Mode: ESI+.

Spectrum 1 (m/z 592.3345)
strong (>30%): 120.081 [C8H10N+] 219.149 [C13H19N2O+] 187.108 [C8H15N2O3+] 72.081 [C4H10N+] 362.171 [C18H24N3O5+]
medium (5-30%): 247.144 [C14H19N2O2+] 215.103 [C9H15N2O4+] 86.096 [C5H12N+] 433.244 [C22H33N4O5+]
weak (<5%): 132.102 [C6H14NO2+]
Call: Ion C29H46N5O8+, likely [M+H]+ of C29H45N5O8; structure open. Retention 204 s.
Ranked candidates for C29H45N5O8 [M+H]+: CCC(C)C(NC(=O)C(NC(=O)C(Cc1ccccc1)NC(=O)C(NC(=O)C(N)CC(=O)O)C(C)C)C(C)C)C(=O)O (in silico): 0.05; CC(C)CC(NC(=O)C(NC(=O)C(Cc1ccccc1)NC(=O)C(NC(=O)C(N)CC(=O)O)C(C)C)C(C)C)C(=O)O (in silico): 0.05; not listed: 0.90

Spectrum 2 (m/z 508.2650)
strong (>30%): 230.139 [C11H20NO4+] 424.223 [C24H30N3O4+ loss of CH8O4] 216.102 [C13H14NO2+] 472.244 [C25H34N3O6+ loss of 2 H2O] 164.107 [C10H14NO+] 233.128 [C13H17N2O2+] 86.096 [C5H12N+]
medium (5-30%): 196.133 [C11H18NO2+] 210.091 [C14H12NO+] 212.128 [C11H18NO3+]
Call: Ion C25H38N3O8+, likely [M+H]+ of C25H37N3O8; structure open. Retention 227 s.

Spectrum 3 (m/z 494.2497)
strong (>30%): 410.207 [C23H28N3O4+ loss of CH8O4] 230.139 [C11H20NO4+] 86.096 [C5H12N+] 202.086 [C12H12NO2+] 458.228 [C24H32N3O6+ loss of 2 H2O] 164.107 [C10H14NO+] 219.113 [C12H15N2O2+] 210.091 [C14H12NO+] 258.112 [C15H16NO3+] 70.065 [C4H8N+]
Call: Ion C24H36N3O8+, likely [M+H]+ of C24H35N3O8; structure open. Likely class: Carboxylic acids and derivatives. Retention 208 s.
Ranked candidates for C24H35N3O8 [M+H]+: COC(=O)C(Cc1c[nH]c2ccccc12)NC(=O)C(CC(C)C)NCC(=O)C(O)C(O)C(O)CO (in silico): 0.09; CCC(C)C(NCC(=O)C(O)C(O)C(O)CO)C(=O)NC(Cc1c[nH]c2ccccc12)C(=O)OC (in silico): 0.03; not listed: 0.88

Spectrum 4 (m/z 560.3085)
strong (>30%): 70.065 [C4H8N+] 229.155 [C11H21N2O3+]
medium (5-30%): 120.081 [C8H10N+] 217.134 [C13H17N2O+] 86.096 [C5H12N+] 185.092 [C8H13N2O3+] 157.097 [C7H13N2O2+] 245.128 [C14H17N2O2+] 316.186 [C14H26N3O5+] 332.160 [C17H22N3O4+]
Call: Ion C28H42N5O7+, likely [M+H]+ of C28H41N5O7; structure open. Retention 197 s.

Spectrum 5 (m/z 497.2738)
strong (>30%): 497.273 [C25H38N4NaO5+ precursor] 384.189 [C19H27N3NaO4+] 287.136
medium (5-30%): 120.081 [C8H10N+] 70.065 [C4H8N+] 86.096 [C5H12N+] 138.052 [C5H9NNaO2+] 89.060 198.053 [C10H9NNaO2+] 87.044 [C4H7O2+]
Call: Ion C25H38N4NaO5+, likely [M+Na]+ of C25H38N4O5; structure open. Retention 208 s.
Ranked candidates for C25H38N4O5 [M+Na]+: CCC(C)C(NC(=O)C1CCCN1C(=O)C(Cc1ccccc1)NC(=O)C(N)C(C)C)C(=O)O (in silico): 0.07; CC(C)CC(NC(=O)C1CCCN1C(=O)C(Cc1ccccc1)NC(=O)C(N)C(C)C)C(=O)O (in silico): 0.06; not listed: 0.87

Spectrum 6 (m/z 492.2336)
strong (>30%): 144.081 [C10H10N+] 331.150 [C14H23N2O7+] 265.118 [C13H17N2O4+] 219.113 [C12H15N2O2+] 86.096 [C5H12N+] 456.212 [C24H30N3O6+ loss of 2 H2O]
medium (5-30%): 210.091 [C14H12NO+] 70.065 [C4H8N+] 172.060 [C7H10NO4+] 138.055 [C7H8NO2+]
Call: Ion C24H34N3O8+, likely [M+H]+ of C24H33N3O8; structure open. Retention 201 s.

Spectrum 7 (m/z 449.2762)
strong (>30%): 72.081 [C4H10N+] 120.081 [C8H10N+] 86.096 [C5H12N+] 191.118 [C11H15N2O+] 219.113 [C12H15N2O2+] 89.060
medium (5-30%): 231.170 [C11H23N2O3+] 133.086 70.065 [C4H8N+] 217.137
Call: Ion C23H37N4O5+, likely [M+H]+ of C23H36N4O5; structure open. Retention 204 s.

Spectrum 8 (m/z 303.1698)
strong (>30%): 180.102 [C10H14NO2+]
medium (5-30%): 124.076 [C7H10NO+] 110.096 [C7H12N+] 146.096 [C10H12N+] 275.175 [C16H23N2O2+ loss of CO] 86.096 [C5H12N+] 229.170 [C15H21N2+ loss of C2H2O3] 120.081 [C8H10N+] 70.065 [C4H8N+] 84.081 [C5H10N+]
Call: Best ion formula, uncertain: C17H23N2O3+. Retention 190 s.

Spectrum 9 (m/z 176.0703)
strong (>30%): 130.065 [C9H8N+ loss of CH2O2]
medium (5-30%): 125.002 176.071 [C10H10NO2+ precursor] 106.992 70.065 97.008
weak (<5%): 158.003 131.068 116.070 60.056
Call: Ion C10H10NO2+, likely [M+H]+ of C10H9NO2; structure open. Retention 187 s.
Ranked candidates for C10H9NO2 [M+H]+: Indole-3-acetic acid, O=C(O)Cc1c[nH]c2ccccc12: 0.49; not listed: 0.51

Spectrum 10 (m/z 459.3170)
strong (>30%): 86.096 [C5H12N+]
medium (5-30%): 187.144 [C9H19N2O2+] 89.060 233.150 [C10H21N2O4+] 215.139 [C10H19N2O3+] 70.065 [C4H8N+] 199.180 [C11H23N2O+] 72.081 [C4H10N+] 74.060 [C3H8NO+] 436.213
Call: Ion C22H43N4O6+, likely [M+H]+ of C22H42N4O6; structure open. Retention 201 s.

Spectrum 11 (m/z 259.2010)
strong (>30%): 86.096 [C5H12N+] 146.117 [C7H16NO2+]
medium (5-30%): 72.081 [C4H10N+]
weak (<5%): 69.070 [C5H9+] 259.201 [C13H27N2O3+ precursor]
Call: Ion C13H27N2O3+, likely [M+H]+ of C13H26N2O3; structure open. Likely class: Carboxylic acids and derivatives. Retention 186 s.
Ranked candidates for C13H26N2O3 [M+H]+: CCOC(=O)C(NC(=O)C(N)C(C)CC)C(C)C (in silico): 0.17; not listed: 0.83

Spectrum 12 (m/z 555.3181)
strong (>30%): 86.097 [C5H12N+] 120.081 [C8H10N+] 233.165 [C14H21N2O+] 261.160 [C15H21N2O2+] 229.155 [C11H21N2O3+]
medium (5-30%): 70.065 [C4H8N+] 295.165 [C15H23N2O4+] 182.081 [C9H12NO3+] 213.160 [C11H21N2O2+] 185.165 [C10H21N2O+]
Call: Ion formula C30H43N4O6+; adduct and structure open. Retention 226 s.

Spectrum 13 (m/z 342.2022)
strong (>30%): 86.096 [C5H12N+] 211.108 [C10H15N2O3+]
medium (5-30%): 169.097 [C8H13N2O2+] 132.102 [C6H14NO2+] 112.112 [C7H14N+] 70.065 [C4H8N+] 141.102 [C7H13N2O+] 183.149 [C10H19N2O+] 113.034 [C4H5N2O2+]
weak (<5%): 84.081 [C5H10N+]
Call: Best ion formula, uncertain: C16H28N3O5+. Retention 195 s.

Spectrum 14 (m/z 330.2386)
strong (>30%): 86.096 [C5H12N+] 70.065 [C4H8N+] 157.134 [C8H17N2O+] 146.117 [C7H16NO2+]
medium (5-30%): 72.081 [C4H10N+] 84.081 [C5H10N+] 116.071 [C5H10NO2+] 129.102 [C6H13N2O+] 120.081 [C8H10N+] 185.128 [C9H17N2O2+]
Call: Ion C16H32N3O4+, likely [M+H]+ of C16H31N3O4; structure open. Retention 205 s.

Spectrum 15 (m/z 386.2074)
strong (>30%): 86.096 [C5H12N+] 128.107 [C7H14NO+] 368.197 [C21H26N3O3+ loss of H2O] 241.191 175.123 [C11H15N2+]
medium (5-30%): 386.208 [C21H28N3O4+ precursor] 70.065 [C4H8N+] 209.107 [C14H13N2+] 116.071 [C5H10NO2+] 193.133 [C11H17N2O+]
Call: Ion C21H28N3O4+, likely [M+H]+ of C21H27N3O4; structure open. Retention 212 s.

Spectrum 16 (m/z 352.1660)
strong (>30%): 120.081 [C8H10N+ phenylalanine immonium] 188.071 [C11H10NO2+ from *C(Cc1c[nH]c2ccccc12)C(=O)O] 205.097 [C11H13N2O2+ from *NC(Cc1c[nH]c2ccccc12)C(=O)O]
medium (5-30%): 86.096 [C5H12N+] 70.065 [C4H8N+] 352.167 [C20H22N3O3+ precursor] 72.081 [C4H10N+] 146.060 [C9H8NO+] 121.084
weak (<5%): 116.071 [C5H10NO2+]
Call: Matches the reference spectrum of H-phe-trp-oh. Formula C20H21N3O3, ion [M+H]+, structure NC(Cc1ccccc1)C(=O)NC(Cc1c[nH]c2ccccc12)C(=O)O. Retention 188 s.

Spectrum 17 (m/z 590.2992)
strong (>30%): 213.123 [C10H17N2O3+] 70.065 [C4H8N+]
medium (5-30%): 86.096 [C5H12N+] 116.071 [C5H10NO2+] 120.081 [C8H10N+] 72.081 [C4H10N+] 263.139 [C14H19N2O3+] 203.121 [C9H19N2OS+] 155.118 [C8H15N2O+] 228.134 [C10H18N3O3+]
Call: Ion C29H44N5O6S+, likely [M+H]+ of C29H43N5O6S; structure open. Retention 212 s.
Ranked candidates for C29H43N5O6S [M+H]+: CSCCC(NC(=O)C(N)C(C)C)C(=O)NC(Cc1ccccc1)C(=O)N1CCCC1C(=O)N1CCCC1C(=O)O (in silico): 0.15; not listed: 0.85

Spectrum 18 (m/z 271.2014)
strong (>30%): 158.118 [C8H16NO2+] 112.112 [C7H14N+]
medium (5-30%): 86.096 [C5H12N+] 271.201 [C14H27N2O3+ precursor] 102.055 [C4H8NO2+] 130.123 [C7H16NO+]
weak (<5%): 70.065 159.121 56.050
Call: Ion C14H27N2O3+, likely [M+H]+ of C14H26N2O3; structure open. Retention 185 s.
Ranked candidates for C14H26N2O3 [M+H]+: CC(C)CC(NC(C)C(=O)NC1CCCC1)C(=O)O: 0.45; CC(C)CC(NC(C)C(=O)N1CCCCC1)C(=O)O: 0.19; not listed: 0.36

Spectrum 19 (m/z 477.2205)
strong (>30%): 477.220 [C22H34N2NaO8+ precursor] 86.096 [C5H12N+] 70.065 [C4H8N+] 357.179 [C18H26N2NaO4+] 315.167 [C16H24N2NaO3+] 89.060 [C4H9O2+] 120.081 [C8H10N+]
medium (5-30%): 133.086 [C6H13O3+] 72.081 [C4H10N+] 128.107 [C7H14NO+]
Call: Ion C22H34N2NaO8+, likely [M+Na]+ of C22H34N2O8; structure open. Another ion of the same compound would help confirm this. Retention 194 s.

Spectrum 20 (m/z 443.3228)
strong (>30%): 86.096 [C5H12N+] 72.081 [C4H10N+] 185.165 [C10H21N2O+] 213.160 [C11H21N2O2+] 231.170 [C11H23N2O3+]
medium (5-30%): 70.065 [C4H8N+] 171.149 [C9H19N2O+] 120.081 [C8H10N+] 132.102 [C6H14NO2+] 116.070 [C5H10NO2+]
Call: Ion C22H43N4O5+, likely [M+H]+ of C22H42N4O5; structure open. Retention 193 s.

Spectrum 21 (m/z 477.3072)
strong (>30%): 120.081 [C8H10N+] 72.081 [C4H10N+] 136.076 [C8H10NO+] 86.096 [C5H12N+] 185.165 [C10H21N2O+] 213.160 [C11H21N2O2+]
medium (5-30%): 70.065 [C4H8N+] 265.154 [C14H21N2O3+] 283.143 171.149 [C9H19N2O+]
Call: Ion C25H41N4O5+, likely [M+H]+ of C25H40N4O5; structure open. Retention 214 s.

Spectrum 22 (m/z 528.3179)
strong (>30%): 70.065 [C4H8N+] 302.149 [C16H20N3O3+] 86.096 [C5H12N+]
medium (5-30%): 205.097 [C11H13N2O2+] 199.180 [C11H23N2O+] 188.070 [C11H10NO2+] 303.152 284.196 [C14H26N3O3+]
weak (<5%): 227.175 [C12H23N2O2+] 183.149 [C10H19N2O+]
Call: Ion C28H42N5O5+, likely [M+H]+ of C28H41N5O5; structure open. Retention 223 s.
Ranked candidates for C28H41N5O5 [M+H]+: CCC(C)C(NC(=O)C(N)CC(C)C)C(=O)N1CCCC1C(=O)NC(Cc1c[nH]c2ccccc12)C(=O)O (in silico): 0.07; CCC(C)C(N)C(=O)NC(C(=O)N1CCCC1C(=O)NC(Cc1c[nH]c2ccccc12)C(=O)O)C(C)CC (in silico): 0.04; not listed: 0.89

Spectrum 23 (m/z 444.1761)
strong (>30%): 309.086 [C17H13N2O4+] 426.166 [C22H24N3O6+ loss of H2O] 86.096 [C5H12N+] 112.112 [C7H14N+] 70.065 [C4H8N+] 327.097 [C17H15N2O5+] 444.175 [C22H26N3O7+ precursor] 89.060 [C4H9O2+] 72.081 [C4H10N+] 211.181
Call: Ion C22H26N3O7+, likely [M+H]+ of C22H25N3O7; structure open. Retention 247 s.

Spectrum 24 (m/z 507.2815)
strong (>30%): 120.081 [C8H10N+] 72.081 [C4H10N+] 279.170 [C15H23N2O3+] 86.096 [C5H12N+] 229.118 [C10H17N2O4+]
medium (5-30%): 201.123 [C9H17N2O3+] 70.065 [C4H8N+] 136.076 [C8H10NO+] 132.102 128.107
Call: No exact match. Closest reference: Glu-Val-Phe, CC(C)C(NC(=O)C(N)CCC(=O)O)C(=O)NC(Cc1ccccc1)C(=O)O ([M+H]+ 394.1973), shifted by +113.0841 (+C6H11NO). So [M+H]+ of C25H38N4O7. The link is tentative. Retention 200 s.

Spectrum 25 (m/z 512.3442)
strong (>30%): 229.155 [C11H21N2O3+] 70.065 [C4H8N+] 86.096 [C5H12N+]
medium (5-30%): 143.118 [C7H15N2O+] 120.081 [C8H10N+] 171.113 [C8H15N2O2+] 230.158
weak (<5%): 183.149 [C10H19N2O+] 89.060 72.081
Call: Ion formula C25H46N5O6+; adduct and structure open. Retention 227 s.

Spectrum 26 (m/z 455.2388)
strong (>30%): 371.196 [C21H27N2O4+ loss of CH8O4] 150.091 [C9H12NO+] 419.217 [C22H31N2O6+ loss of 2 H2O] 216.123 [C10H18NO4+]
medium (5-30%): 194.117 [C11H16NO2+] 180.102 [C10H14NO2+] 401.207 [C22H29N2O5+ loss of 3 H2O] 120.081 [C8H10N+] 164.107 [C10H14NO+] 272.128
Call: Ion C22H35N2O8+, likely [M+H]+ of C22H34N2O8; structure open. Likely class: Carboxylic acids and derivatives. Retention 194 s.

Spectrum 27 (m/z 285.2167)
strong (>30%): 98.096 [C6H12N+] 186.149 [C10H20NO2+ loss of C5H9NO] 112.112 [C7H14N+]
medium (5-30%): 285.217 [C15H29N2O3+ precursor] 211.181 [C12H23N2O+ loss of C3H6O2] 86.097 [C5H12N+] 70.065 [C4H8N+] 81.070 [C6H9+] 130.086 [C6H12NO2+] 72.081 [C4H10N+]
Call: Ion formula C15H29N2O3+; adduct and structure open. Likely class: Carboxylic acids and derivatives. Retention 232 s.

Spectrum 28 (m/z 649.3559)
strong (>30%): 86.096 [C5H12N+] 120.081 [C8H10N+] 157.134 [C8H17N2O+] 185.128 [C9H17N2O2+] 89.060
medium (5-30%): 70.065 [C4H8N+] 235.107 [C12H15N2O3+] 133.086 279.170 [C15H23N2O3+] 371.192 [C16H27N4O6+]
Call: Ion C31H49N6O9+, likely [M+H]+ of C31H48N6O9; structure open. Retention 222 s.

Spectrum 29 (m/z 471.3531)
strong (>30%): 86.096 [C5H12N+] 199.180 [C11H23N2O+] 227.175 [C12H23N2O2+]
medium (5-30%): 245.186 [C12H25N2O3+]
weak (<5%): 89.060 70.065
Call: Ion formula C24H47N4O5+; adduct and structure open. Retention 232 s.

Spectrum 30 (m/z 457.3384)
strong (>30%): 86.096 [C5H12N+] 199.180 [C11H23N2O+]
medium (5-30%): 227.175 [C12H23N2O2+] 231.170 [C11H23N2O3+] 72.081 [C4H10N+] 185.165 [C10H21N2O+] 213.160 [C11H21N2O2+] 245.186 [C12H25N2O3+]
weak (<5%): 70.065 [C4H8N+]
Call: Ion formula C23H45N4O5+; adduct and structure open. Retention 213 s.

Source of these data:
Organism: Homo sapiens
Acquired on: Q Exactive
Study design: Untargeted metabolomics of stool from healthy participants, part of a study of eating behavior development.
Extract: ethanol-water (9:1)
Material: stool
Method: C18 RP-UHPLC, Q Exactive, positive mode
Clinical group: healthy
Title: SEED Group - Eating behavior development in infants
